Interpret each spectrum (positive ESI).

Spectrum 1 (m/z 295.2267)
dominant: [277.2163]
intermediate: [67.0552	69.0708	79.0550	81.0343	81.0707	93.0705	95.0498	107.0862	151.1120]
Composition C18H31O3+; not identified further. (p = 1.00). tR 292 s.
Fragment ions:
- 67.0552: C5H7+
- 69.0708: C5H9+
- 79.0550: C6H7+
- 81.0343: C5H5O+
- 81.0707: C6H9+
- 93.0705: C7H9+
- 95.0498: C6H7O+
- 107.0862: C8H11+
- 151.1120: C10H15O+
- 277.2163: C18H29O2+ (loss of H2O)

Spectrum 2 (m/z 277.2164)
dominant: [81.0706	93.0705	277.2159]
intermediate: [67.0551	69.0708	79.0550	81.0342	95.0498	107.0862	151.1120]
Composition C18H29O2+; not identified further. (p = 1.00). tR 292 s.
Fragment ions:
- 67.0551: C5H7+
- 69.0708: C5H9+
- 79.0550: C6H7+
- 81.0342: C5H5O+
- 81.0706: C6H9+
- 93.0705: C7H9+
- 95.0498: C6H7O+
- 107.0862: C8H11+
- 151.1120: C10H15O+
- 277.2159: C18H29O2+ precursor

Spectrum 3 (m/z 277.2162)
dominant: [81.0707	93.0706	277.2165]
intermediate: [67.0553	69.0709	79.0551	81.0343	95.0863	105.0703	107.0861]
Composition C18H29O2+; not identified further. (p = 1.00). tR 294 s.
Fragment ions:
- 67.0553: C5H7+
- 69.0709: C5H9+
- 79.0551: C6H7+
- 81.0343: C5H5O+
- 81.0707: C6H9+
- 93.0706: C7H9+
- 95.0863: C7H11+
- 105.0703: C8H9+
- 107.0861: C8H11+
- 277.2165: C18H29O2+ precursor

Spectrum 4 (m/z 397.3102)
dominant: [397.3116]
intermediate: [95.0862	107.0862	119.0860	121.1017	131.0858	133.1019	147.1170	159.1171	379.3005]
Composition C27H41O2+; not identified further. (p = 1.00). tR 295 s.
Fragment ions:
- 95.0862: C7H11+
- 107.0862: C8H11+
- 119.0860: C9H11+
- 121.1017: C9H13+
- 131.0858: C10H11+
- 133.1019: C10H13+
- 147.1170: C11H15+
- 159.1171: C12H15+
- 379.3005: C27H39O+ (loss of H2O)
- 397.3116: C27H41O2+ precursor

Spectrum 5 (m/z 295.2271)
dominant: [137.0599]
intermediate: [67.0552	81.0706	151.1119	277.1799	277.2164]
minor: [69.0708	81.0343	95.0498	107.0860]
Composition C18H31O3+; not identified further. (p = 1.00). tR 296 s.
Fragment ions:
- 67.0552: C5H7+
- 69.0708: C5H9+
- 81.0343: C5H5O+
- 81.0706: C6H9+
- 95.0498: C6H7O+
- 107.0860: C8H11+
- 137.0599: C8H9O2+
- 151.1119: C10H15O+
- 277.2164: C18H29O2+ (loss of H2O)

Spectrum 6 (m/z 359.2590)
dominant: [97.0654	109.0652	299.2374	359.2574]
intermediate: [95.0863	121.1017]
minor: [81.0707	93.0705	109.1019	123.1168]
Level 3: related to the [M+H]+ ion of Testosterone propionate, CCC(=O)OC1CCC2C3CCC4=CC(=O)CCC4(C)C3CCC12C, with +CH2 (+14.0157 Da). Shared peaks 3, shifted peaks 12. So [M+H]+ of C23H34O3. The link is tentative. tR 302 s.
Fragment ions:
- 81.0707: C6H9+
- 93.0705: C7H9+
- 95.0863: C7H11+
- 97.0654: C6H9O+
- 109.0652: C7H9O+
- 109.1019: C8H13+
- 121.1017: C9H13+
- 359.2574: C23H35O3+ precursor

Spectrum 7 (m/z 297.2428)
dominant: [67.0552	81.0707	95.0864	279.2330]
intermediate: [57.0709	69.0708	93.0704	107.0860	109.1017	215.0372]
Composition C18H33O3+; not identified further. (p = 1.00). tR 302 s.
Fragment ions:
- 57.0709: C4H9+
- 67.0552: C5H7+
- 69.0708: C5H9+
- 81.0707: C6H9+
- 93.0704: C7H9+
- 95.0864: C7H11+
- 107.0860: C8H11+
- 109.1017: C8H13+
- 279.2330: C18H31O2+ (loss of H2O)

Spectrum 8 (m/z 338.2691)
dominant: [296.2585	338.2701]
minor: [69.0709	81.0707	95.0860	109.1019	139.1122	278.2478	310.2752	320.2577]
Composition C20H36NO3+; not identified further. (p = 0.99). tR 303 s.
Fragment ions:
- 69.0709: C5H9+
- 81.0707: C6H9+
- 95.0860: C7H11+
- 109.1019: C8H13+
- 139.1122: C9H15O+
- 278.2478: C18H32NO+ (loss of C2H4O2)
- 296.2585: C18H34NO2+ (loss of C2H2O)
- 310.2752: C19H36NO2+ (loss of CO)
- 338.2701: C20H36NO3+ precursor

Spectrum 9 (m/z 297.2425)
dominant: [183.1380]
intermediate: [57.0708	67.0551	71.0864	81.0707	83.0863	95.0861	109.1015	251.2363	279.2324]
Composition C18H33O3+; not identified further. (p = 1.00). tR 305 s.
Fragment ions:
- 57.0708: C4H9+
- 67.0551: C5H7+
- 71.0864: C5H11+
- 81.0707: C6H9+
- 83.0863: C6H11+
- 95.0861: C7H11+
- 109.1015: C8H13+
- 183.1380: C11H19O2+
- 279.2324: C18H31O2+ (loss of H2O)

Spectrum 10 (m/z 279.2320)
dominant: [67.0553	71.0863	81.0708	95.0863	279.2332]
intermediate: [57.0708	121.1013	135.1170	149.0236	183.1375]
Composition C18H31O2+; not identified further. (p = 1.00). tR 306 s.
Fragment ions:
- 57.0708: C4H9+
- 67.0553: C5H7+
- 71.0863: C5H11+
- 81.0708: C6H9+
- 95.0863: C7H11+
- 121.1013: C9H13+
- 135.1170: C10H15+
- 279.2332: C18H31O2+ precursor

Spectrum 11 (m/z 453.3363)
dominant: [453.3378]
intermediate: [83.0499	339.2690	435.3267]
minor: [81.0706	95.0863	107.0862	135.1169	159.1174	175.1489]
Composition C30H45O3+; not identified further. (p = 1.00). tR 309 s.
Fragment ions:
- 81.0706: C6H9+
- 83.0499: C5H7O+
- 95.0863: C7H11+
- 107.0862: C8H11+
- 135.1169: C10H15+
- 159.1174: C12H15+
- 175.1489: C13H19+
- 339.2690: C24H35O+
- 435.3267: C30H43O2+ (loss of H2O)
- 453.3378: C30H45O3+ precursor

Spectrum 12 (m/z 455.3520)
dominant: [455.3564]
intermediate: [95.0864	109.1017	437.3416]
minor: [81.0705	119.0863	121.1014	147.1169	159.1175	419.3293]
[M+H]+ of C30H46O3; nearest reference CC(=CCCC(C)C1CCC2(C)C3=CCC4C(C)(C)C(=O)CCC4(C)C3CCC12C)C(=O)O, or a close isomer. Could also be 3-Hydroxy-11-ursen-28,13-olide (CC1CCC23CCC4(C)C5(C)CCC6C(C)(C)C(O)CCC6(C)C5C=CC4(OC2=O)C3C1C). tR 317 s.
Fragment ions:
- 81.0705: C6H9+
- 95.0864: C7H11+
- 109.1017: C8H13+
- 119.0863: C9H11+
- 121.1014: C9H13+
- 147.1169: C11H15+
- 159.1175: C12H15+
- 437.3416: C30H45O2+ (loss of H2O)
- 455.3564: C30H47O3+ precursor

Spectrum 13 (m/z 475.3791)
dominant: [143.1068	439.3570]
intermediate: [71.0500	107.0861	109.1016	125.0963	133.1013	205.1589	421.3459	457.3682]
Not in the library, but it fragments like a known compound (CC(C)(O)C1CCC(C)(C2CCC3(C)C2C(O)CC2C4(C)CCC(O)C(C)(C)C4CCC23C)O1) offset by -2.0157 = -H2. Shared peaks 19, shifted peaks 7. Ion C30H51O4+, neutral C30H50O4. Probably two fewer hydrogens (one more ring or double bond); the site is not known. The link is tentative. tR 319 s.
Fragment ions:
- 71.0500: C4H7O+
- 107.0861: C8H11+
- 109.1016: C8H13+
- 125.0963: C8H13O+
- 133.1013: C10H13+
- 143.1068: C8H15O2+
- 205.1589: C14H21O+
- 421.3459: C30H45O+ (loss of 3 H2O)
- 439.3570: C30H47O2+ (loss of 2 H2O)
- 457.3682: C30H49O3+ (loss of H2O)

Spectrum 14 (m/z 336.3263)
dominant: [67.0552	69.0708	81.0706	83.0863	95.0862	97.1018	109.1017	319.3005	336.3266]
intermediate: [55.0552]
Composition C22H42NO+; not identified further. (p = 0.99). tR 328 s.
Fragment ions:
- 55.0552: C4H7+
- 67.0552: C5H7+
- 69.0708: C5H9+
- 81.0706: C6H9+
- 83.0863: C6H11+
- 95.0862: C7H11+
- 97.1018: C7H13+
- 109.1017: C8H13+
- 319.3005: C22H39O+ (loss of NH3)
- 336.3266: C22H42NO+ precursor

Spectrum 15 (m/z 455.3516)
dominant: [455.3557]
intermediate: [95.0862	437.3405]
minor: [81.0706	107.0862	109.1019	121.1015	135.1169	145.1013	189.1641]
Composition C30H47O3+; not identified further. (p = 1.00). tR 329 s.
Fragment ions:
- 81.0706: C6H9+
- 95.0862: C7H11+
- 107.0862: C8H11+
- 109.1019: C8H13+
- 121.1015: C9H13+
- 135.1169: C10H15+
- 145.1013: C11H13+
- 189.1641: C14H21+
- 455.3557: C30H47O3+ precursor

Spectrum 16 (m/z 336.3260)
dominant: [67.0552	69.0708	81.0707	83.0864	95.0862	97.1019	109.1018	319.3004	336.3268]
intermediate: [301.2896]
Composition C22H42NO+; not identified further. (p = 0.99). tR 330 s.
Fragment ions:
- 67.0552: C5H7+
- 69.0708: C5H9+
- 81.0707: C6H9+
- 83.0864: C6H11+
- 95.0862: C7H11+
- 97.1019: C7H13+
- 109.1018: C8H13+
- 301.2896: C22H37+ (loss of H2O + NH3)
- 319.3004: C22H39O+ (loss of NH3)
- 336.3268: C22H42NO+ precursor

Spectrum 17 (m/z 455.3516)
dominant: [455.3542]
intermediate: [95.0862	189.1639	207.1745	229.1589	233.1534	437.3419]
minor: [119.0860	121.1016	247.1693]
Level 3: related to the [M+H-2H2O]+ ion of Protopanaxatriol, CC(C)=CCCC(C)(O)C1CCC2(C)C1C(O)CC1C3(C)CCC(O)C(C)(C)C3C(O)CC12C, with +O -H2 (+13.9793 Da). (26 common, 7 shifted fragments) Ion formula C30H47O3+. The formula is firmer than the structure. tR 332 s.
Fragment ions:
- 95.0862: C7H11+
- 119.0860: C9H11+
- 121.1016: C9H13+
- 189.1639: C14H21+
- 207.1745: C14H23O+
- 229.1589: C16H21O+
- 437.3419: C30H45O2+ (loss of H2O)
- 455.3542: C30H47O3+ precursor

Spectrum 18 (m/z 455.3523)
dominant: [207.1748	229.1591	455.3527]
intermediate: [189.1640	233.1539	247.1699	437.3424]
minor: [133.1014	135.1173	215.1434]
Composition C30H47O3+; not identified further. (p = 1.00). tR 335 s.
Fragment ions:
- 133.1014: C10H13+
- 135.1173: C10H15+
- 189.1640: C14H21+
- 207.1748: C14H23O+
- 215.1434: C15H19O+
- 229.1591: C16H21O+
- 233.1539: C15H21O2+
- 247.1699: C16H23O2+
- 437.3424: C30H45O2+ (loss of H2O)
- 455.3527: C30H47O3+ precursor

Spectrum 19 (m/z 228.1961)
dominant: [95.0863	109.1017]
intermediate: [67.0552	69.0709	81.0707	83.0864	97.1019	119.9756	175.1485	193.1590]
Composition C13H26NO2+; not identified further. (p = 1.00). tR 335 s.
Fragment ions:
- 67.0552: C5H7+
- 69.0709: C5H9+
- 81.0707: C6H9+
- 83.0864: C6H11+
- 95.0863: C7H11+
- 97.1019: C7H13+
- 109.1017: C8H13+
- 175.1485: C13H19+ (loss of 2 H2O + NH3)
- 193.1590: C13H21O+ (loss of H2O + NH3)

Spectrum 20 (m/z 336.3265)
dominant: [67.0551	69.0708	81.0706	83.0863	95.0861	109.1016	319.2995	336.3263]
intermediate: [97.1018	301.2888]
Composition C22H42NO+; not identified further. (p = 0.99). tR 335 s.
Fragment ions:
- 67.0551: C5H7+
- 69.0708: C5H9+
- 81.0706: C6H9+
- 83.0863: C6H11+
- 95.0861: C7H11+
- 97.1018: C7H13+
- 109.1016: C8H13+
- 301.2888: C22H37+ (loss of H2O + NH3)
- 319.2995: C22H39O+ (loss of NH3)
- 336.3263: C22H42NO+ precursor

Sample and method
Organism or sample type: Astrotrichilia valiandra
Acquired on: Q Exactive
Material: leaves
Extract: ethyl acetate (100%)
Method: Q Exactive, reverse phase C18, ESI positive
Study: sdiv ecometabolomics toydataset
